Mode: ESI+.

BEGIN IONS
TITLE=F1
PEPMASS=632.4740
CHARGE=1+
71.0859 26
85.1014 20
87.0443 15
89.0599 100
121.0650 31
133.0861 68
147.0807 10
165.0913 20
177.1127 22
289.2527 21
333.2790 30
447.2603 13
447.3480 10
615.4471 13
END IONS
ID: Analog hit: Nonoxynol-9 | CCCCCCCCCc1ccc(OCCOCCOCCOCCOCCOCCOCCOCCOCCO)cc1 | [M+NH4]+ | delta -1.9793 | +CH2 -O. Formula C34H62O9, [M+NH4]+. The link is tentative. It comes off at 13.8 min.
Fragment ions: 71.0859 = C5H11+; 85.1014 = C6H13+; 87.0443 = C4H7O2+; 121.0650 = C8H9O+; 147.0807 = C10H11O+; 165.0913 = C10H13O2+; 289.2527 = C20H33O+; 333.2790 = C22H37O2+; 615.4471 = C34H63O9+

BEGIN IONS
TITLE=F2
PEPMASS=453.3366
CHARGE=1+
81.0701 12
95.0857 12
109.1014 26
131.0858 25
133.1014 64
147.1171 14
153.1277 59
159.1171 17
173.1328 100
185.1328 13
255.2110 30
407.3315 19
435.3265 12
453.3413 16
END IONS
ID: Ion formula C30H45O3+; adduct and structure open. Estimated probability 1.00. It comes off at 13.8 min.
Fragment ions: 81.0701 = C6H9+; 95.0857 = C7H11+; 109.1014 = C8H13+; 131.0858 = C10H11+; 133.1014 = C10H13+; 147.1171 = C11H15+; 153.1277 = C10H17O+; 159.1171 = C12H15+; 173.1328 = C13H17+; 185.1328 = C14H17+; 255.2110 = C19H27+; 407.3315 = C29H43O+; 435.3265 = C30H43O2+; 453.3413 = precursor

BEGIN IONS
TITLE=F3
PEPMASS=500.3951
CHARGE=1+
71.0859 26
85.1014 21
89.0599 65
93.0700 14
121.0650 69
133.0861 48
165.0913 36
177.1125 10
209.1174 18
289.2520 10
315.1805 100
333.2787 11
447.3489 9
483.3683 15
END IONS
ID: Ion formula C28H54NO6+; adduct and structure open. Class: Benzene and substituted derivatives. Estimated probability 0.96. It comes off at 13.9 min.
Fragment ions: 71.0859 = C5H11+; 85.1014 = C6H13+; 93.0700 = C7H9+; 121.0650 = C8H9O+; 165.0913 = C10H13O2+; 209.1174 = C12H17O3+; 315.1805 = C16H27O6+; 447.3489 = C28H47O4+; 483.3683 = C28H51O6+

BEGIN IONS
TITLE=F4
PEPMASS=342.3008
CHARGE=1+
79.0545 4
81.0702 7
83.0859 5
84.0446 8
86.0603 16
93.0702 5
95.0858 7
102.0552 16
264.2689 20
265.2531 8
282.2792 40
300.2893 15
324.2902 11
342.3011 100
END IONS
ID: Ion formula C20H40NO3+; adduct and structure open. Estimated probability 1.00. It comes off at 13.9 min.
Fragment ions: 79.0545 = C6H7+; 81.0702 = C6H9+; 83.0859 = C6H11+; 84.0446 = C4H6NO+; 86.0603 = C4H8NO+; 93.0702 = C7H9+; 95.0858 = C7H11+; 102.0552 = C4H8NO2+; 264.2689 = C18H34N+; 265.2531 = C18H33O+; 282.2792 = C18H36NO+; 300.2893 = C18H38NO2+; 324.2902 = C20H38NO2+; 342.3011 = precursor

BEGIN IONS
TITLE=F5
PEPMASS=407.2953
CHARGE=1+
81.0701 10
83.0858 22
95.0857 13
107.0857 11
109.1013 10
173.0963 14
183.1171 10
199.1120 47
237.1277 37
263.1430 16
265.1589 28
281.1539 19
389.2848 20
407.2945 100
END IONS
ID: Ion formula C28H39O2+; adduct and structure open. Estimated probability 0.97. It comes off at 13.9 min.
Fragment ions: 81.0701 = C6H9+; 83.0858 = C6H11+; 95.0857 = C7H11+; 107.0857 = C8H11+; 109.1013 = C8H13+; 173.0963 = C12H13O+; 183.1171 = C14H15+; 199.1120 = C14H15O+; 237.1277 = C17H17O+; 263.1430 = C19H19O+; 265.1589 = C19H21O+; 281.1539 = C19H21O2+; 389.2848 = C28H37O+; 407.2945 = precursor

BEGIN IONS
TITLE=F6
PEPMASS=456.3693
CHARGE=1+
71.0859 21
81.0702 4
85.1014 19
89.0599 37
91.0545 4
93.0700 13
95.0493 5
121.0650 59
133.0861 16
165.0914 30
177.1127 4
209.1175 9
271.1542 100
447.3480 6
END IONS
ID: Likely formula C26H46O5 ([M+NH4]+, ion C26H50NO5+). Estimated probability 0.97. It comes off at 13.9 min.
Fragment ions: 71.0859 = C5H11+; 85.1014 = C6H13+; 91.0545 = C7H7+; 93.0700 = C7H9+; 95.0493 = C6H7O+; 121.0650 = C8H9O+; 165.0914 = C10H13O2+; 209.1175 = C12H17O3+; 271.1542 = C14H23O5+

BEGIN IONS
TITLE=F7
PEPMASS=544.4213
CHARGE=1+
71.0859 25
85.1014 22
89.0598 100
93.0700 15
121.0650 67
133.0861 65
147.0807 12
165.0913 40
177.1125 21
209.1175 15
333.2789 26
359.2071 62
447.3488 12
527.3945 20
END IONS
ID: Likely formula C30H54O7 ([M+NH4]+, ion C30H58NO7+). Class: Benzene and substituted derivatives. Estimated probability 0.98. It comes off at 14.0 min.
Fragment ions: 71.0859 = C5H11+; 85.1014 = C6H13+; 93.0700 = C7H9+; 121.0650 = C8H9O+; 147.0807 = C10H11O+; 165.0913 = C10H13O2+; 209.1175 = C12H17O3+; 359.2071 = C18H31O7+; 447.3488 = C28H47O4+; 527.3945 = C30H55O7+

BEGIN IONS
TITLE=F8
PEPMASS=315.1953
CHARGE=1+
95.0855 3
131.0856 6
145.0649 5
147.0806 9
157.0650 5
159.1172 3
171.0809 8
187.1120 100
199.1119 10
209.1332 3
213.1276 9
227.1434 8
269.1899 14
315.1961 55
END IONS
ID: [M+H]+, C20H26O3, CC(C)c1ccc2c(c1)C(=O)CC1C(C)(C(=O)O)CCCC21C, 1,4a-dimethyl-9-oxo-7-propan-2-yl-3,4,10,10a-tetrahydro-2H-phenanthrene-1-carboxylic acid [level 2]. Belongs to Lipids and lipid-like molecules / Prenol lipids. It comes off at 14.0 min.
Fragment ions: 131.0856 = C10H11+; 145.0649 = C10H9O+; 147.0806 = C10H11O+; 157.0650 = C11H9O+; 159.1172 = C12H15+; 171.0809 = C12H11O+; 187.1120 = C13H15O+; 199.1119 = C14H15O+; 209.1332 = C16H17+; 213.1276 = C15H17O+; 227.1434 = C16H19O+; 269.1899 = C19H25O+; 315.1961 = precursor

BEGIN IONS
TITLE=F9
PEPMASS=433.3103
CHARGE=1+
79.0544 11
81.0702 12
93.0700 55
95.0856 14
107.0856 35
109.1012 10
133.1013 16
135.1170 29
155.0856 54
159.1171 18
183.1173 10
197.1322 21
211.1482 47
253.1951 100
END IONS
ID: Ion formula C30H41O2+; adduct and structure open. Class: Prenol lipids. Estimated probability 0.99. It comes off at 14.1 min.
Fragment ions: 79.0544 = C6H7+; 81.0702 = C6H9+; 93.0700 = C7H9+; 95.0856 = C7H11+; 107.0856 = C8H11+; 109.1012 = C8H13+; 133.1013 = C10H13+; 135.1170 = C10H15+; 155.0856 = C12H11+; 159.1171 = C12H15+; 183.1173 = C14H15+; 197.1322 = C15H17+; 211.1482 = C16H19+; 253.1951 = C19H25+

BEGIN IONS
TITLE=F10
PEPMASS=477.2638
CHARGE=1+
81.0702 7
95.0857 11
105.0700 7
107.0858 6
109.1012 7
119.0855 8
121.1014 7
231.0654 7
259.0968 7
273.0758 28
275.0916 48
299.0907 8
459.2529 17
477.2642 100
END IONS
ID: Precursor ion composition C30H37O5+; no structure assigned. It comes off at 14.1 min.
Fragment ions: 81.0702 = C6H9+; 95.0857 = C7H11+; 105.0700 = C8H9+; 107.0858 = C8H11+; 109.1012 = C8H13+; 119.0855 = C9H11+; 121.1014 = C9H13+; 231.0654 = C13H11O4+; 259.0968 = C15H15O4+; 273.0758 = C15H13O5+; 275.0916 = C15H15O5+; 299.0907 = C17H15O5+; 459.2529 = C30H35O4+; 477.2642 = precursor

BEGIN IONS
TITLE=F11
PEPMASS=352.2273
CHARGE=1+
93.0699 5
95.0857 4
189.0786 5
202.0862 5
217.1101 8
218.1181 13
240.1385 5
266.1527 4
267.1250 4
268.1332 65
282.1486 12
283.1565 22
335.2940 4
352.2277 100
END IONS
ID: Likely formula C23H29NO2 ([M+H]+, ion C23H30NO2+). Estimated probability 0.73. It comes off at 14.2 min.
Fragment ions: 93.0699 = C7H9+; 95.0857 = C7H11+; 202.0862 = C12H12NO2+; 217.1101 = C13H15NO2+•; 218.1181 = C13H16NO2+; 240.1385 = C16H18NO+; 268.1332 = C17H18NO2+; 282.1486 = C18H20NO2+; 283.1565 = C18H21NO2+•; 352.2277 = precursor

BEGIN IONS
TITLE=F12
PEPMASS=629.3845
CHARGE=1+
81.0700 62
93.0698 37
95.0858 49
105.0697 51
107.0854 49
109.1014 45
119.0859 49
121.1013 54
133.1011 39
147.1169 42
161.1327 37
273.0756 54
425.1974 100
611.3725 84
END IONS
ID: Likely formula C20H26O3 ([2M+H]+, ion C40H53O6+). Class: Prenol lipids. This ion alone may not settle the call. Estimated probability 0.78. It comes off at 14.2 min.
Fragment ions: 81.0700 = C6H9+; 93.0698 = C7H9+; 95.0858 = C7H11+; 105.0697 = C8H9+; 107.0854 = C8H11+; 109.1014 = C8H13+; 119.0859 = C9H11+; 121.1013 = C9H13+; 133.1011 = C10H13+; 147.1169 = C11H15+; 161.1327 = C12H17+; 273.0756 = C15H13O5+; 425.1974 = C25H29O6+; 611.3725 = C40H51O5+

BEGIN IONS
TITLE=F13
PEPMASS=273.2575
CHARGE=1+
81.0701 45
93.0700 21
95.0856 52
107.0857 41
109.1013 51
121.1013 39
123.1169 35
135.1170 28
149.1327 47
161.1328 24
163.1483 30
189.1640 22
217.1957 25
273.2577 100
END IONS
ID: Ion formula C20H33+; adduct and structure open. Estimated probability 1.00. It comes off at 14.2 min.
Fragment ions: 81.0701 = C6H9+; 93.0700 = C7H9+; 95.0856 = C7H11+; 107.0857 = C8H11+; 109.1013 = C8H13+; 121.1013 = C9H13+; 123.1169 = C9H15+; 135.1170 = C10H15+; 149.1327 = C11H17+; 161.1328 = C12H17+; 163.1483 = C12H19+; 189.1640 = C14H21+; 217.1957 = C16H25+; 273.2577 = precursor

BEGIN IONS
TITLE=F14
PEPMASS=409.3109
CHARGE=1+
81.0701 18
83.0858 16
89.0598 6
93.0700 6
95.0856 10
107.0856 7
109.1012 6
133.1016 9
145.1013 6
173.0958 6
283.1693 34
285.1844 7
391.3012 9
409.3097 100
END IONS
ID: Tentative composition C28H41O2+. May be an in-source fragment. Estimated probability 0.86. It comes off at 14.3 min.
Fragment ions: 81.0701 = C6H9+; 83.0858 = C6H11+; 93.0700 = C7H9+; 95.0856 = C7H11+; 107.0856 = C8H11+; 109.1012 = C8H13+; 133.1016 = C10H13+; 145.1013 = C11H13+; 173.0958 = C12H13O+; 283.1693 = C19H23O2+; 285.1844 = C19H25O2+; 391.3012 = C28H39O+; 409.3097 = precursor

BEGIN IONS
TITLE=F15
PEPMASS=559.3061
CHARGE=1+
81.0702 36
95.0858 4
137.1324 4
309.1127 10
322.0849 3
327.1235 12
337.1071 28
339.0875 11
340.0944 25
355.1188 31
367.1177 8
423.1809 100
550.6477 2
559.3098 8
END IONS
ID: Ion formula C35H43O6+; adduct and structure open. Estimated probability 0.94. It comes off at 14.5 min.
Fragment ions: 81.0702 = C6H9+; 95.0858 = C7H11+; 309.1127 = C19H17O4+; 327.1235 = C19H19O5+; 337.1071 = C20H17O5+; 339.0875 = C19H15O6+; 340.0944 = C19H16O6+•; 355.1188 = C20H19O6+; 367.1177 = C21H19O6+; 423.1809 = C25H27O6+; 559.3098 = precursor

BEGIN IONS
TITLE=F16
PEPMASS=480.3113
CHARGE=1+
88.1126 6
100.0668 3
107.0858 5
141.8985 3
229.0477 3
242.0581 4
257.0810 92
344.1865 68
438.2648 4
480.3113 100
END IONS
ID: Formula only (level 4): ion C30H42NO4+; adduct uncertain. It comes off at 14.6 min.
Fragment ions: 88.1126 = C5H14N+; 107.0858 = C8H11+; 257.0810 = C15H13O4+; 344.1865 = C20H26NO4+; 438.2648 = C27H36NO4+; 480.3113 = precursor

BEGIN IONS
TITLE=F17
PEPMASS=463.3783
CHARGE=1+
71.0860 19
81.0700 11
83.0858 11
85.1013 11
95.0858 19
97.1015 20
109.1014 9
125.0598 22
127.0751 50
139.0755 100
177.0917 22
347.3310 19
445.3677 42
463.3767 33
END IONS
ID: Ion formula C29H51O4+; adduct and structure open. Estimated probability 0.98. It comes off at 15.2 min.
Fragment ions: 71.0860 = C5H11+; 81.0700 = C6H9+; 83.0858 = C6H11+; 85.1013 = C6H13+; 95.0858 = C7H11+; 97.1015 = C7H13+; 109.1014 = C8H13+; 125.0598 = C7H9O2+; 127.0751 = C7H11O2+; 139.0755 = C8H11O2+; 177.0917 = C11H13O2+; 347.3310 = C24H43O+; 445.3677 = C29H49O3+; 463.3767 = precursor

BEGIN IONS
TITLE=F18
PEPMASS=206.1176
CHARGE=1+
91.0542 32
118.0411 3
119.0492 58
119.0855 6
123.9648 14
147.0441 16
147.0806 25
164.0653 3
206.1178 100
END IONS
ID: Ion formula C12H16NO2+; adduct and structure open. Estimated probability 1.00. It comes off at 15.3 min.
Fragment ions: 91.0542 = C7H7+; 119.0492 = C8H7O+; 119.0855 = C9H11+; 147.0441 = C9H7O2+; 147.0806 = C10H11O+; 206.1178 = precursor

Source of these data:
Species: Solanum lycopersicum
MS platform: Q Exactive
Preparation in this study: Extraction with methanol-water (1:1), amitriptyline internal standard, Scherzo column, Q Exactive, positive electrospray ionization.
Extract: moist swab (50% ethanol)
Method: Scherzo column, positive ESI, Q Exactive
Material: Surface
Title: Tomato Endophyte Positive Mode
Accession: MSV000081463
